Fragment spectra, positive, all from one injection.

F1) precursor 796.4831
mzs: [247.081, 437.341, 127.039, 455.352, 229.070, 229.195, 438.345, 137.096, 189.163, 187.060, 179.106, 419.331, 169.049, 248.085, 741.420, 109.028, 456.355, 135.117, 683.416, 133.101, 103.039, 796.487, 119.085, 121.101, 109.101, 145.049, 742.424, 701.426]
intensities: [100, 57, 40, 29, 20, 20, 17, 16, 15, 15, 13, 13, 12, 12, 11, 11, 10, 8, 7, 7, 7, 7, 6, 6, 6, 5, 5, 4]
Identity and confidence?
Likely formula C42H66O13 ([M+NH4]+, ion C42H70NO13+). (p = 0.98). It comes off at 8.4 min.

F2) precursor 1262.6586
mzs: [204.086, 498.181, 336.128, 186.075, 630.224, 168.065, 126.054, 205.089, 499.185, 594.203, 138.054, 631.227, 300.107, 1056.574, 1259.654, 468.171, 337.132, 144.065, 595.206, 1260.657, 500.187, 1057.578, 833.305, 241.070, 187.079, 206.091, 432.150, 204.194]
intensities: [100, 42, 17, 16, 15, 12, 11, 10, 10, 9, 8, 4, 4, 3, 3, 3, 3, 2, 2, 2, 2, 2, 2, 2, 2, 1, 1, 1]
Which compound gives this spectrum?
Unassigned. It comes off at 8.2 min.

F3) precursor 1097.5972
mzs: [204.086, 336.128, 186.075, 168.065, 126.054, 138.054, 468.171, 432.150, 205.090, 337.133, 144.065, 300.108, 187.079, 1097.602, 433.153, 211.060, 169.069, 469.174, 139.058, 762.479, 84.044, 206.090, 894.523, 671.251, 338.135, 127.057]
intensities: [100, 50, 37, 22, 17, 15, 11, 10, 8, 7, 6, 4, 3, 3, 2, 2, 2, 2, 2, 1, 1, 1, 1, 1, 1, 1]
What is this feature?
The ion is C55H89N2O20+. Likely class: Organooxygen compounds. (p = 0.91). It comes off at 8.2 min.

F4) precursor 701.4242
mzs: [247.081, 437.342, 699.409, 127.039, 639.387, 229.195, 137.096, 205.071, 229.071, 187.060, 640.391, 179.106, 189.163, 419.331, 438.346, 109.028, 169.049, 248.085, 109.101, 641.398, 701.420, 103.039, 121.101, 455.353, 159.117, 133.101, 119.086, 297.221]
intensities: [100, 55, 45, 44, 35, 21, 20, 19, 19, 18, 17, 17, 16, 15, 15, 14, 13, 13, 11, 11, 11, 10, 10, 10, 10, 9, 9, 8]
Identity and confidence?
The ion is C40H61O10+. (p = 1.00). It comes off at 8.5 min.

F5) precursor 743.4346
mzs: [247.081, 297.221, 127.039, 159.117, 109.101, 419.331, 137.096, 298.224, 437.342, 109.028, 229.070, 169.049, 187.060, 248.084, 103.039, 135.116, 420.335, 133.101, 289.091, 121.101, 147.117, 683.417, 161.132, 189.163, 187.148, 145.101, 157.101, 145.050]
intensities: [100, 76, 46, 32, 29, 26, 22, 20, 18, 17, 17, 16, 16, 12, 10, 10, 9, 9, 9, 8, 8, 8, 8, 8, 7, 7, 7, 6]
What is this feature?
The ion is C42H63O11+. (p = 0.93). It comes off at 8.4 min.

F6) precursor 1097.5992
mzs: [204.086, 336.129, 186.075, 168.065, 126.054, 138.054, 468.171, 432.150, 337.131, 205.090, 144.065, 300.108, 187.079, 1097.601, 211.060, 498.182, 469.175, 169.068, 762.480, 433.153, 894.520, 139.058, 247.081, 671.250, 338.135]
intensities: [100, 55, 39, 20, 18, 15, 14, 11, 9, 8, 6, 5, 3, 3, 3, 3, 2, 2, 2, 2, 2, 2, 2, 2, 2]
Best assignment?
The ion is C55H89N2O20+. (p = 0.91). It comes off at 8.3 min.

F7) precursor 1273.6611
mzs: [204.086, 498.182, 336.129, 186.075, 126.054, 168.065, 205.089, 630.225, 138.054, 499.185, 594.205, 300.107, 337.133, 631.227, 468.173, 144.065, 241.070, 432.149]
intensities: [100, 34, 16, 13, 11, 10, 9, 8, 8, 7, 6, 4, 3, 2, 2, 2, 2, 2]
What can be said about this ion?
The ion is C62H101N2O25+. (p = 0.99). It comes off at 8.3 min.

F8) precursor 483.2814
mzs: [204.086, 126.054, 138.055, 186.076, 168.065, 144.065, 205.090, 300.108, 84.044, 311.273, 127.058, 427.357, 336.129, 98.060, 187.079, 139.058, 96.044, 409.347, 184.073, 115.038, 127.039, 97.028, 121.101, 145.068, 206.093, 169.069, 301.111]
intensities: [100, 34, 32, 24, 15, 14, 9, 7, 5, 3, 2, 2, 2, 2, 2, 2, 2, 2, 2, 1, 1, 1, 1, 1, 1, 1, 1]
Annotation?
Unassigned. It comes off at 8.5 min.

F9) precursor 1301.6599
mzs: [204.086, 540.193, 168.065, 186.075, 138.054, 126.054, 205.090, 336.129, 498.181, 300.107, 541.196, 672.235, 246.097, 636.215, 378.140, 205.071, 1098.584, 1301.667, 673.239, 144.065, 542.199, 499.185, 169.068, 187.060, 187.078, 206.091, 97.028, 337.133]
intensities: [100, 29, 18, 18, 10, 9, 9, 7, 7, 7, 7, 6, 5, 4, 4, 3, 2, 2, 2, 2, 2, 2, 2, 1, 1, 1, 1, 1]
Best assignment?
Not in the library, but it fragments like Sarasinoside B1 (CC(=O)NC1C(OC2COC(OC3CCC4(C)C5=C(CCC4C3(C)C)C3CCC(C(C)CC(=O)C=C(C)C)C3(C)CC5)C(OC3OC(COC4OCC(O)C(O)C4OC4OC(CO)C(O)C(O)C4O)C(O)C(O)C3NC(C)=O)C2O)OC(CO)C(O)C1O) offset by +42.0106 = +C2H2O. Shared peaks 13, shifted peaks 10. That gives C63H100N2O26 ([M+H]+). Treat the relationship as a lead only. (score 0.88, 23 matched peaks). It comes off at 8.3 min.

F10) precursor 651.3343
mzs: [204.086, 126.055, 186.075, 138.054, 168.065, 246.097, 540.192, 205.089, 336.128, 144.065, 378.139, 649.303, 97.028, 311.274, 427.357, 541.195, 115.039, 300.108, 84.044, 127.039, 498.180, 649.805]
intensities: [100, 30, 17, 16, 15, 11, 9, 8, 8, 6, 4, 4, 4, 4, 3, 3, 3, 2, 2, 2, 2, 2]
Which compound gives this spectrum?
Unknown. It comes off at 8.3 min.

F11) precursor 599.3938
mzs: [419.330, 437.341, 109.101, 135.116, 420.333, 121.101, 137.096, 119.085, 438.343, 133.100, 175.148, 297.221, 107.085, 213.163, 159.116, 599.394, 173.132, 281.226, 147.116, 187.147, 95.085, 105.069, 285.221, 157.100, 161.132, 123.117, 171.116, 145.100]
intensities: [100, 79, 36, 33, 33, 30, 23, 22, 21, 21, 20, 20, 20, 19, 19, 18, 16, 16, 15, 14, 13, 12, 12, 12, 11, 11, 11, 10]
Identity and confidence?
The ion is C36H55O7+. (p = 0.98). It comes off at 8.6 min.

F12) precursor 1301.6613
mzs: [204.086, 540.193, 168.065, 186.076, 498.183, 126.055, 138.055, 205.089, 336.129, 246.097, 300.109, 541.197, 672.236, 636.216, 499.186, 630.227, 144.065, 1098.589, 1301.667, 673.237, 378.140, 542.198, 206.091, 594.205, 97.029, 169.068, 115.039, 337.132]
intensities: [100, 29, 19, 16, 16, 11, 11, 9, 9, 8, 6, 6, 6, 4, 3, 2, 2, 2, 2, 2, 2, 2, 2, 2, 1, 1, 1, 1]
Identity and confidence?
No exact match. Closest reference: Sarasinoside A1, CC(=O)NC1C(OC2COC(OC3CCC4(C)C5=C(CCC4C3(C)C)C3CCC(C(C)CC(=O)C=C(C)C)C3(C)CC5)C(OC3OC(COC4OC(CO)C(O)C(O)C4OC4OC(CO)C(O)C(O)C4O)C(O)C(O)C3NC(C)=O)C2O)OC(CO)C(O)C1O ([M+H]+ 1289.6637), shifted by +12.0000 (+C). 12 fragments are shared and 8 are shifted. That gives C63H100N2O26 ([M+H]+). Treat the relationship as a lead only. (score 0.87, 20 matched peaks). It comes off at 8.3 min.

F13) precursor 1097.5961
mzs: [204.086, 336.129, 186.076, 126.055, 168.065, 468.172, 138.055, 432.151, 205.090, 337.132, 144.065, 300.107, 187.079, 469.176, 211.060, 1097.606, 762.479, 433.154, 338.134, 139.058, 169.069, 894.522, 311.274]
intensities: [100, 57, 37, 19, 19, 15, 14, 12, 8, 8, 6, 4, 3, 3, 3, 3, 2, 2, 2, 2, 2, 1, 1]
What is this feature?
The ion is C55H89N2O20+. (p = 0.91). It comes off at 8.2 min.

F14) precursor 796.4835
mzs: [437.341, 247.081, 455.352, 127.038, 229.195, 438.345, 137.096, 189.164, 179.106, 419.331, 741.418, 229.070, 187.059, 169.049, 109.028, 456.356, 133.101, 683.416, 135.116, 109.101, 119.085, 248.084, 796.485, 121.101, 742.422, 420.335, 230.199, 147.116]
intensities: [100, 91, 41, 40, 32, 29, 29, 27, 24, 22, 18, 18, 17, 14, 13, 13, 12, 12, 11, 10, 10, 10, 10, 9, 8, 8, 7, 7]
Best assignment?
Likely formula C42H66O13 ([M+NH4]+, ion C42H70NO13+). (p = 0.98). It comes off at 8.3 min.

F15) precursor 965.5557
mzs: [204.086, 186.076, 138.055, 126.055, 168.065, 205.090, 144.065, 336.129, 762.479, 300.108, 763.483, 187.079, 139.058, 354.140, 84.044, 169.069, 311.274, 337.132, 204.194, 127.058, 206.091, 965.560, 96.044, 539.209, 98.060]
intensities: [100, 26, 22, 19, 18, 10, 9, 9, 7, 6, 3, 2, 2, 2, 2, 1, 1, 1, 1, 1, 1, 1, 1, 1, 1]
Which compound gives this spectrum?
Sarasinoside N, C50H80N2O16, [M+H]+, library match (level 2). SMILES CC(=O)NC1C(OC2COC(OC3CCC4(C)C5=C(CCC4C3(C)C)C3CCC(C(C)CC(=O)C=C(C)C)C3(C)CC5)C(OC3OC(CO)C(O)C(O)C3NC(C)=O)C2O)OC(CO)C(O)C1O No standard was run, so an isomer is possible. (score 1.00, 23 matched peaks). It comes off at 8.5 min.

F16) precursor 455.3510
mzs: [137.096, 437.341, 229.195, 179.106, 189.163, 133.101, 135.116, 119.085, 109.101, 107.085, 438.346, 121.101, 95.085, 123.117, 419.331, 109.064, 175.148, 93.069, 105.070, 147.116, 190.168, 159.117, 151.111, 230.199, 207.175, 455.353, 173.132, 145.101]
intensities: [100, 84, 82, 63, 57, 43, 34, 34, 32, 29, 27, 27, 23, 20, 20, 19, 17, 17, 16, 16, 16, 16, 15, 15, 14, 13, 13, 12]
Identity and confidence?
The ion is C30H47O3+. (p = 1.00). It comes off at 8.3 min.

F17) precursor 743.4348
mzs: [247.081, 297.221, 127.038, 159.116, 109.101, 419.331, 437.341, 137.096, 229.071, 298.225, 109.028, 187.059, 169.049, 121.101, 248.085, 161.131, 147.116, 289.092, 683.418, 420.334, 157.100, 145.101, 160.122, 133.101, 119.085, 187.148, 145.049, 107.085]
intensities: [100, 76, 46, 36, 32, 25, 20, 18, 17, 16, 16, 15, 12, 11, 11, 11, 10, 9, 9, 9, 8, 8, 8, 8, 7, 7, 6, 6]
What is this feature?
The ion is C42H63O11+. (p = 0.93). It comes off at 8.4 min.

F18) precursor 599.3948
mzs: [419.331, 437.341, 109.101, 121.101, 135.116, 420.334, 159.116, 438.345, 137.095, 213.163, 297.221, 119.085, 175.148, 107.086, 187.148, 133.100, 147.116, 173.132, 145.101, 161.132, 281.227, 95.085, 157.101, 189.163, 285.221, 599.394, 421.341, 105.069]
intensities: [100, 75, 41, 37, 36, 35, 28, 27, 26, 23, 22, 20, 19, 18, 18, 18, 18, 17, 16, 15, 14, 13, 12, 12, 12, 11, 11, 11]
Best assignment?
The ion is C36H55O7+. (p = 0.98). It comes off at 8.4 min.

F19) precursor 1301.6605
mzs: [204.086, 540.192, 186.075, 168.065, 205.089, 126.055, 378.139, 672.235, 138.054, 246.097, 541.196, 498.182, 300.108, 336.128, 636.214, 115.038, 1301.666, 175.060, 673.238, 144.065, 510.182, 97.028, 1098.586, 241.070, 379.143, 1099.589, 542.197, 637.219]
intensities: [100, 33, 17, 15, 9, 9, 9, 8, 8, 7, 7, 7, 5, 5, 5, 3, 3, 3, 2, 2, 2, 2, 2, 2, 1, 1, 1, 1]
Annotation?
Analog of Sarasinoside A1 (CC(=O)NC1C(OC2COC(OC3CCC4(C)C5=C(CCC4C3(C)C)C3CCC(C(C)CC(=O)C=C(C)C)C3(C)CC5)C(OC3OC(COC4OC(CO)C(O)C(O)C4OC4OC(CO)C(O)C(O)C4O)C(O)C(O)C3NC(C)=O)C2O)OC(CO)C(O)C1O); mass difference +12.0000, +C. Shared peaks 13, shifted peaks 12. Formula C63H100N2O26, [M+H]+. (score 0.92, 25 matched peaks). It comes off at 8.3 min.

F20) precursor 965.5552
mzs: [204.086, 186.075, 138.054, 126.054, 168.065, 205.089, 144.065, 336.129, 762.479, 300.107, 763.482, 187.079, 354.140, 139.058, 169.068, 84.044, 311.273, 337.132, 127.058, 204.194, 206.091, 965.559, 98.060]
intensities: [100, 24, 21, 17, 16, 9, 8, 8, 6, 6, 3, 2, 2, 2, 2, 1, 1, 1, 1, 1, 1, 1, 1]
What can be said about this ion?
Neutral formula C50H80N2O16 ([M+H]+); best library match Sarasinoside N, SMILES CC(=O)NC1C(OC2COC(OC3CCC4(C)C5=C(CCC4C3(C)C)C3CCC(C(C)CC(=O)C=C(C)C)C3(C)CC5)C(OC3OC(CO)C(O)C(O)C3NC(C)=O)C2O)OC(CO)C(O)C1O. Regioisomers cannot be ruled out by MS2. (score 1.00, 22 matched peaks). It comes off at 8.5 min.

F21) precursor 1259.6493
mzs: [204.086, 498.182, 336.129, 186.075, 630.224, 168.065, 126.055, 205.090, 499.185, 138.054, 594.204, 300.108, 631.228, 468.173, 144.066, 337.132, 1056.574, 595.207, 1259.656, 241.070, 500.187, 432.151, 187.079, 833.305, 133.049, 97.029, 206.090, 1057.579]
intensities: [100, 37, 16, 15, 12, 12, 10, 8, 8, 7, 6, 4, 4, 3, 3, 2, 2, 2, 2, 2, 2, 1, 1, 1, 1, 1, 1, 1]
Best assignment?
[M+H]+, C61H98N2O25, CC(=O)NC1C(OC2COC(OC3CCC4(C)C5=C(CCC4C3(C)C)C3CCC(C(C)CC(=O)C=C(C)C)C3(C)CC5)C(OC3OC(COC4OCC(O)C(O)C4OC4OC(CO)C(O)C(O)C4O)C(O)C(O)C3NC(C)=O)C2O)OC(CO)C(O)C1O, Sarasinoside B1 [level 2] A positional isomer or stereoisomer could give the same spectrum. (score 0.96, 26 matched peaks). It comes off at 8.7 min.

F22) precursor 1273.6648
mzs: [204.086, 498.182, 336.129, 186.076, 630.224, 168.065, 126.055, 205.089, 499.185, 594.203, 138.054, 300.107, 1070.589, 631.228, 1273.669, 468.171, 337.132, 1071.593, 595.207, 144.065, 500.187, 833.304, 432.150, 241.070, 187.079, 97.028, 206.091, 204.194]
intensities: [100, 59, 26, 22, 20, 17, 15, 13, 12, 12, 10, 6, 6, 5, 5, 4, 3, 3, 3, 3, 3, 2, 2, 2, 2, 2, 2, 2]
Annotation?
Likely formula C62H100N2O25 ([M+H]+, ion C62H101N2O25+). (p = 0.97). It comes off at 8.6 min.

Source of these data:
Source: Melophlus (sponge)
Preparation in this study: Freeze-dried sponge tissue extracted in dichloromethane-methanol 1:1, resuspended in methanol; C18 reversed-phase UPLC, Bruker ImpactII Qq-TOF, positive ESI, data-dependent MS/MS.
Run details: extract: dichloromethane-methanol (1:1); material: frozen sponge tissue; method: C18 reversed phase, positive ESI, Bruker ImpactII Qq-TOF; setting: Guam
Study: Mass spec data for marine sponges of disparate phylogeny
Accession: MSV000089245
